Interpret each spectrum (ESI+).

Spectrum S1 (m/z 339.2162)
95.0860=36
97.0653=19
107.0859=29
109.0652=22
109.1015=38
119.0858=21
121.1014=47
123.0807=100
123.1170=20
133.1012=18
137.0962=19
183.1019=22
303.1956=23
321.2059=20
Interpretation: Ion formula C19H31O5+; adduct and structure open. RT = 8.8 min.
Peak assignments: 95.0860: C7H11+; 97.0653: C6H9O+; 107.0859: C8H11+; 109.0652: C7H9O+; 109.1015: C8H13+; 119.0858: C9H11+; 123.1170: C9H15+; 183.1019: C10H15O3+; 303.1956: C19H27O3+

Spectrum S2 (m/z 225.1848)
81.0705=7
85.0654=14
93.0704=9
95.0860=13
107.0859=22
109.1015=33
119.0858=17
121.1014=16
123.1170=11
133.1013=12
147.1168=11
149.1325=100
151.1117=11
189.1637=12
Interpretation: C14H25O2+; most likely C14H24O2 as [M+H]+. No structure assigned. RT = 9.5 min.
Peak assignments: 81.0705: C6H9+; 85.0654: C5H9O+; 93.0704: C7H9+; 95.0860: C7H11+; 107.0859: C8H11+; 109.1015: C8H13+; 119.0858: C9H11+; 123.1170: C9H15+; 147.1168: C11H15+; 149.1325: C11H17+; 151.1117: C10H15O+; 189.1637: C14H21+

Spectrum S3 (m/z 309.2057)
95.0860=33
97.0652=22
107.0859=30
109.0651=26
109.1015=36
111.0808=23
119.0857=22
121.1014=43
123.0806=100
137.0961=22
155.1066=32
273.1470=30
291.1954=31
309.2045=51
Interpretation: No confident match or formula. RT = 8.6 min

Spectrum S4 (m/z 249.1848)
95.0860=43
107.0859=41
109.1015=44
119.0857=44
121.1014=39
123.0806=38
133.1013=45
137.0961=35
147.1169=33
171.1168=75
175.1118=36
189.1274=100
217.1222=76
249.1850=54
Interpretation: Ion formula C16H25O2+; adduct and structure open. RT = 9.3 min.
Peak assignments: 95.0860: C7H11+; 107.0859: C8H11+; 109.1015: C8H13+; 119.0857: C9H11+; 147.1169: C11H15+; 171.1168: C13H15+; 175.1118: C12H15O+; 189.1274: C13H17O+; 249.1850: C16H25O2+ (precursor)

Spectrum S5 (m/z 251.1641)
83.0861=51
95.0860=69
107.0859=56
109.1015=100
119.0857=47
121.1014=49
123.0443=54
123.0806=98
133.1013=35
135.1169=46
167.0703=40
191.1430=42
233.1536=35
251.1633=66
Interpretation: No annotation. RT = 8.5 min

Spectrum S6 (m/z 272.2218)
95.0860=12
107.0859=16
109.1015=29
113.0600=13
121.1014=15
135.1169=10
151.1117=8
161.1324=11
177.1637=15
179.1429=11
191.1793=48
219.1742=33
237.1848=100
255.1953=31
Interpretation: C15H30NO3+; most likely C15H26O3 as [M+NH4]+. No structure assigned. RT = 9.2 min.
Peak assignments: 95.0860: C7H11+; 107.0859: C8H11+; 109.1015: C8H13+; 113.0600: C6H9O2+; 135.1169: C10H15+; 161.1324: C12H17+; 177.1637: C13H21+; 179.1429: C12H19O+; 191.1793: C14H23+; 219.1742: C15H23O+; 237.1848: C15H25O2+

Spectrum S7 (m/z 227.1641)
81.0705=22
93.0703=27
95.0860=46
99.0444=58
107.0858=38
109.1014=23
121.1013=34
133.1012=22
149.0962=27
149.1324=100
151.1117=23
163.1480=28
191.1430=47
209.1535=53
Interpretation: Ion formula C13H23O3+; adduct and structure open. RT = 7.4 min.
Peak assignments: 81.0705: C6H9+; 93.0703: C7H9+; 95.0860: C7H11+; 99.0444: C5H7O2+; 107.0858: C8H11+; 109.1014: C8H13+; 149.0962: C10H13O+; 149.1324: C11H17+; 151.1117: C10H15O+; 163.1480: C12H19+; 191.1430: C13H19O+; 209.1535: C13H21O2+

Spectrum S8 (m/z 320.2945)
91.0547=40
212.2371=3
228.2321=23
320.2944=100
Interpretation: C21H38NO+; most likely C21H38NO as [M]+. No structure assigned. Class: Benzene and substituted derivatives. RT = 7.9 min.
Peak assignments: 91.0547: C7H7+; 212.2371: C14H30N+; 228.2321: C14H30NO+; 320.2944: C21H38NO+ (precursor)
Possible structures for C21H38NO [M]+ (probability): benzyl-(12-hydroxydodecyl)-dimethylazanium, C[N+](C)(CCCCCCCCCCCCO)Cc1ccccc1, p=0.48; benzyl-(2-hydroxydodecyl)-dimethylazanium, CCCCCCCCCCC(O)C[N+](C)(C)Cc1ccccc1, p=0.12; benzyl-(11-hydroxydodecyl)-dimethylazanium, CC(O)CCCCCCCCCC[N+](C)(C)Cc1ccccc1, p=0.10; none of these, p=0.30

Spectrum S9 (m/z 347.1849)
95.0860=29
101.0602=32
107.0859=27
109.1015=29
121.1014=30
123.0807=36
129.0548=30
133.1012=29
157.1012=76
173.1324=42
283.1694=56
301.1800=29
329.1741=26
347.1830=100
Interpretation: Not annotated. RT = 9.1 min

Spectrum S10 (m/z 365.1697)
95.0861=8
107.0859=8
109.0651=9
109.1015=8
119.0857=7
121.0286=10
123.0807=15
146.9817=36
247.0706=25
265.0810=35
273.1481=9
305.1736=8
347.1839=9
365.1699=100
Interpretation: C14H31NaO7P+; most likely C14H31O7P as [M+Na]+. No structure assigned. Class: Organic phosphoric acids and derivatives. RT = 8.1 min.
Peak assignments: 95.0861: C7H11+; 107.0859: C8H11+; 109.0651: C7H9O+; 109.1015: C8H13+; 119.0857: C9H11+; 121.0286: C7H5O2+; 146.9817: C2H5NaO4P+; 247.0706: C8H17NaO5P+; 265.0810: C8H19NaO6P+; 365.1699: C14H31NaO7P+ (precursor)
Possible structures for C14H31O7P [M+Na]+ (probability): bis(2-butoxyethyl) 2-hydroxyethyl phosphate, CCCCOCCOP(=O)(OCCO)OCCOCCCC, p=0.47; none of these, p=0.53

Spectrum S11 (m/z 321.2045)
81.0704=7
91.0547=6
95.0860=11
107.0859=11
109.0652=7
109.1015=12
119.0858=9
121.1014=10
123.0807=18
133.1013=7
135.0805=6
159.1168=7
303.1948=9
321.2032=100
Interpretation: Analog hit: Dihydroartemisinin | CC1CCC2C(C)C(O)OC3OC4(C)CCC1C32OO4 | [M+H-H2O]+ | delta +54.0470 | +C4H6. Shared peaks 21, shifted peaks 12. Ion formula C19H29O4+. The formula is firmer than the structure. RT = 9.0 min.
Peak assignments: 81.0704: C6H9+; 91.0547: C7H7+; 95.0860: C7H11+; 107.0859: C8H11+; 109.0652: C7H9O+; 109.1015: C8H13+; 119.0858: C9H11+; 159.1168: C12H15+; 321.2032: C19H29O4+ (precursor)

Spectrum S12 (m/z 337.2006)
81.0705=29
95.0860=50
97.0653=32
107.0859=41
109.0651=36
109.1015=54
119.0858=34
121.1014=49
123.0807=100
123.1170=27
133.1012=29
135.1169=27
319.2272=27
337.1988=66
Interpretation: Not annotated. RT = 9.3 min

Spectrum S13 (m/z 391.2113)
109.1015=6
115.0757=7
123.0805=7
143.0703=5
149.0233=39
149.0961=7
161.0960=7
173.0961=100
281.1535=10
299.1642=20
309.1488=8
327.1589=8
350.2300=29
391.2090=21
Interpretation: Ion formula C22H31O6+; adduct and structure open. RT = 8.8 min.
Peak assignments: 109.1015: C8H13+; 115.0757: C6H11O2+; 143.0703: C7H11O3+; 149.0233: C8H5O3+; 149.0961: C10H13O+; 161.0960: C11H13O+; 173.0961: C12H13O+; 281.1535: C19H21O2+; 299.1642: C19H23O3+; 309.1488: C20H21O3+; 391.2090: C22H31O6+ (precursor)

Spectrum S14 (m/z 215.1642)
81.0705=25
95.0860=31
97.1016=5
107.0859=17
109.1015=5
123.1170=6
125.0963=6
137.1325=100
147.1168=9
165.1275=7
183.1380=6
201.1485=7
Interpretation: C12H23O3+; most likely C12H22O3 as [M+H]+. No structure assigned. RT = 9.0 min.
Peak assignments: 81.0705: C6H9+; 95.0860: C7H11+; 97.1016: C7H13+; 107.0859: C8H11+; 109.1015: C8H13+; 123.1170: C9H15+; 125.0963: C8H13O+; 137.1325: C10H17+; 147.1168: C11H15+; 165.1275: C11H17O+; 183.1380: C11H19O2+; 201.1485: C11H21O3+

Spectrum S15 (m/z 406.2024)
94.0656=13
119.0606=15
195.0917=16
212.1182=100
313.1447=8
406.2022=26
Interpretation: Ion formula C26H24N5+; adduct and structure open. Class: Benzene and substituted derivatives. RT = 8.9 min.
Peak assignments: 94.0656: C6H8N+; 119.0606: C7H7N2+; 195.0917: C13H11N2+; 212.1182: C13H14N3+; 313.1447: C20H17N4+; 406.2022: C26H24N5+ (precursor)

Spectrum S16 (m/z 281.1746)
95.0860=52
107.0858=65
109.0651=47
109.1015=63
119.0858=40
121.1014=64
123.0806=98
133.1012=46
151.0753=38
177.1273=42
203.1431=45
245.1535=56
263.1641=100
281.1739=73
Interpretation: Unassigned. RT = 7.9 min

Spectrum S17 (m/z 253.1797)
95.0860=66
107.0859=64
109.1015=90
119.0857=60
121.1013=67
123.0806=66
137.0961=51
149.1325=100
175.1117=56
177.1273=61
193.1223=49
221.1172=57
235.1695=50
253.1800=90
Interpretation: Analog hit: 5-hydroxyculmorin | CC1(C)C(O)CCC2(C)C3C(O)CC2(C)C(O)C31 | [M+H-H2O]+ | delta +15.9949 | +O. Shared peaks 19, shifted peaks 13. Ion formula C15H25O3+. Treat the relationship as a lead only. RT = 8.2 min.
Peak assignments: 95.0860: C7H11+; 107.0859: C8H11+; 109.1015: C8H13+; 119.0857: C9H11+; 149.1325: C11H17+; 175.1117: C12H15O+; 177.1273: C12H17O+; 235.1695: C15H23O2+; 253.1800: C15H25O3+ (precursor)

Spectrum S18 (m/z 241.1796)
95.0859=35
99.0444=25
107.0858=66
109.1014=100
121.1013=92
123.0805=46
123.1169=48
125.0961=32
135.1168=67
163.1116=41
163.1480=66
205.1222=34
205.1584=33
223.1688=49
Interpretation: C14H25O3+; most likely C14H24O3 as [M+H]+. No structure assigned. RT = 8.2 min.
Peak assignments: 95.0859: C7H11+; 99.0444: C5H7O2+; 107.0858: C8H11+; 109.1014: C8H13+; 123.1169: C9H15+; 125.0961: C8H13O+; 135.1168: C10H15+; 163.1116: C11H15O+; 163.1480: C12H19+; 205.1584: C14H21O+

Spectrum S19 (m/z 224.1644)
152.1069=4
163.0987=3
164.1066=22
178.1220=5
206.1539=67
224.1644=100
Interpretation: Ion formula C13H22NO2+; adduct and structure open. RT = 7.9 min.
Peak assignments: 152.1069: C9H14NO+; 164.1066: C10H14NO+; 206.1539: C13H20NO+; 224.1644: C13H22NO2+ (precursor)

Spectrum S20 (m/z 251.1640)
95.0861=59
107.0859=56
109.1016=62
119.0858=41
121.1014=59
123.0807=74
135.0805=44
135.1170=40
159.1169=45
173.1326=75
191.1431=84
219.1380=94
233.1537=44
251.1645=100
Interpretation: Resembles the [M+H-2H2O]+ spectrum of 5-hydroxyculmorin (CC1(C)C(O)CCC2(C)C3C(O)CC2(C)C(O)C31, m/z 219.1743); the precursor differs by +O2. (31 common, 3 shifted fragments) Ion formula C15H23O3+. The link is tentative. RT = 9.4 min.
Peak assignments: 95.0861: C7H11+; 107.0859: C8H11+; 109.1016: C8H13+; 119.0858: C9H11+; 135.1170: C10H15+; 159.1169: C12H15+; 173.1326: C13H17+; 233.1537: C15H21O2+; 251.1645: C15H23O3+ (precursor)

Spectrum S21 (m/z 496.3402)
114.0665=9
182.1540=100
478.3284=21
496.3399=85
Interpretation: No confident match or formula. RT = 8.1 min

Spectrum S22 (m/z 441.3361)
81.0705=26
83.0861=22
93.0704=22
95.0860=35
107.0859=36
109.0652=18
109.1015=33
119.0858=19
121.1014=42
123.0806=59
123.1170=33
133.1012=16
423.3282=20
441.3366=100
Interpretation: Ion formula C29H45O3+; adduct and structure open. RT = 9.1 min.
Peak assignments: 81.0705: C6H9+; 83.0861: C6H11+; 93.0704: C7H9+; 95.0860: C7H11+; 107.0859: C8H11+; 109.0652: C7H9O+; 109.1015: C8H13+; 119.0858: C9H11+; 123.1170: C9H15+; 423.3282: C29H43O2+; 441.3366: C29H45O3+ (precursor)

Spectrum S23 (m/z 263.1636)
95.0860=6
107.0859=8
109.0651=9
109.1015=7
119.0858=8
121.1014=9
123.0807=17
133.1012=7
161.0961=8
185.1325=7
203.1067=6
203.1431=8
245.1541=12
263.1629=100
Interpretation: Unassigned. RT = 8.5 min

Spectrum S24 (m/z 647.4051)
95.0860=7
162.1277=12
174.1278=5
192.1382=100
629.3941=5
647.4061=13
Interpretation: Not annotated. RT = 8.2 min

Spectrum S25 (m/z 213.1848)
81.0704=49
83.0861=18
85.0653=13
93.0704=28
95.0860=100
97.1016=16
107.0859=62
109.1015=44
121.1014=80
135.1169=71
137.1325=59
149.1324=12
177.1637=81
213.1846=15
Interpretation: C13H25O2+; most likely C13H24O2 as [M+H]+. No structure assigned. RT = 9.1 min.
Peak assignments: 81.0704: C6H9+; 83.0861: C6H11+; 85.0653: C5H9O+; 93.0704: C7H9+; 95.0860: C7H11+; 97.1016: C7H13+; 107.0859: C8H11+; 109.1015: C8H13+; 135.1169: C10H15+; 137.1325: C10H17+; 149.1324: C11H17+; 177.1637: C13H21+; 213.1846: C13H25O2+ (precursor)

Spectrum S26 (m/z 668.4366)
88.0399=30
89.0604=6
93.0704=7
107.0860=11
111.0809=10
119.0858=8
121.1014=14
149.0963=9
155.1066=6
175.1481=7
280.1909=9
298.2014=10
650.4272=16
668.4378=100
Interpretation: Ion formula C36H62NO10+; adduct and structure open. RT = 8.3 min.
Peak assignments: 88.0399: C3H6NO2+; 93.0704: C7H9+; 107.0860: C8H11+; 111.0809: C7H11O+; 119.0858: C9H11+; 149.0963: C10H13O+; 155.1066: C9H15O2+; 175.1481: C13H19+; 280.1909: C16H26NO3+; 298.2014: C16H28NO4+; 650.4272: C36H60NO9+; 668.4378: C36H62NO10+ (precursor)

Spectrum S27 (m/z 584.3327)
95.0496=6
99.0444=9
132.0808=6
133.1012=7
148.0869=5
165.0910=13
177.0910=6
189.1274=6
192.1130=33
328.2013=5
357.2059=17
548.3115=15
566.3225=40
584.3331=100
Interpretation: Ion formula C32H46N3O7+; adduct and structure open. RT = 8.0 min.
Peak assignments: 95.0496: C6H7O+; 99.0444: C5H7O2+; 132.0808: C9H10N+; 148.0869: C8H10N3+; 165.0910: C10H13O2+; 177.0910: C11H13O2+; 189.1274: C13H17O+; 192.1130: C10H14N3O+; 328.2013: C16H28N2O5+•; 357.2059: C20H27N3O3+•; 566.3225: C32H44N3O6+; 584.3331: C32H46N3O7+ (precursor)
Possible structures for C32H45N3O7 [M+H]+ (probability): CCNC(CCC1=CCNC(N)=C1)COc1cc(C2CC(O)CC(CCc3ccc(O)c(OC)c3)O2)cc(OC)c1O, p=0.10; none of these, p=0.90

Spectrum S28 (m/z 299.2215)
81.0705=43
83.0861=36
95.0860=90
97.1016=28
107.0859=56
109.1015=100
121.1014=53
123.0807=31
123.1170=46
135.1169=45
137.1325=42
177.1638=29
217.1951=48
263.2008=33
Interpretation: C17H31O4+; most likely C17H30O4 as [M+H]+. No structure assigned. RT = 9.4 min.
Peak assignments: 81.0705: C6H9+; 83.0861: C6H11+; 95.0860: C7H11+; 97.1016: C7H13+; 107.0859: C8H11+; 109.1015: C8H13+; 123.1170: C9H15+; 135.1169: C10H15+; 137.1325: C10H17+; 177.1638: C13H21+; 217.1951: C16H25+; 263.2008: C17H27O2+

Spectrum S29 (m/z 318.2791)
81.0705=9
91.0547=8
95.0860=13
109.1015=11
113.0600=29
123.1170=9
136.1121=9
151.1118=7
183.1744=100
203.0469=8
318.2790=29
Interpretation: Ion formula C21H36NO+; adduct and structure open. RT = 9.3 min.
Peak assignments: 81.0705: C6H9+; 91.0547: C7H7+; 95.0860: C7H11+; 109.1015: C8H13+; 123.1170: C9H15+; 136.1121: C9H14N+; 151.1118: C10H15O+; 183.1744: C12H23O+; 318.2790: C21H36NO+ (precursor)

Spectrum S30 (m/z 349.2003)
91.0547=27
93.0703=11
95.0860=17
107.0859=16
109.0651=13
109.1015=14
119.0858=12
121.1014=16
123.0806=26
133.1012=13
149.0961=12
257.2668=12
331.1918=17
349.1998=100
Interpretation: Not annotated. RT = 8.9 min

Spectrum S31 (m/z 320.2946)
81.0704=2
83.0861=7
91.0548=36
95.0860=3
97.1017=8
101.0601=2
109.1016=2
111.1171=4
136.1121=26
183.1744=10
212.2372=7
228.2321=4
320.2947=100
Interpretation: Ion formula C21H38NO+; adduct and structure open. Class: Benzene and substituted derivatives. RT = 8.9 min.
Peak assignments: 81.0704: C6H9+; 83.0861: C6H11+; 91.0548: C7H7+; 95.0860: C7H11+; 97.1017: C7H13+; 109.1016: C8H13+; 111.1171: C8H15+; 136.1121: C9H14N+; 183.1744: C12H23O+; 212.2372: C14H30N+; 228.2321: C14H30NO+; 320.2947: C21H38NO+ (precursor)

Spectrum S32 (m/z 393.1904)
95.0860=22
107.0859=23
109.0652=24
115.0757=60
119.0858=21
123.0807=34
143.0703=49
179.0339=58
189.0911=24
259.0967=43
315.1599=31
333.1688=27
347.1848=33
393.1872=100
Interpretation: Not annotated. RT = 7.4 min

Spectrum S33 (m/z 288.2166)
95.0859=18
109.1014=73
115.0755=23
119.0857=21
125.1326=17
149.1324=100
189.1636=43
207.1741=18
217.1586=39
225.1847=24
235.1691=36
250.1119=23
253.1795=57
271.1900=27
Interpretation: C15H30NO4+; most likely C15H26O4 as [M+NH4]+. No structure assigned. RT = 7.6 min.
Peak assignments: 95.0859: C7H11+; 109.1014: C8H13+; 115.0755: C6H11O2+; 119.0857: C9H11+; 125.1326: C9H17+; 149.1324: C11H17+; 189.1636: C14H21+; 207.1741: C14H23O+; 217.1586: C15H21O+; 225.1847: C14H25O2+; 235.1691: C15H23O2+

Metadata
Source given for the study: environmental samples
Instrument: Q Exactive
Extract: PPL solid-phase extraction
Material: seawater dissolved organic matter
Project: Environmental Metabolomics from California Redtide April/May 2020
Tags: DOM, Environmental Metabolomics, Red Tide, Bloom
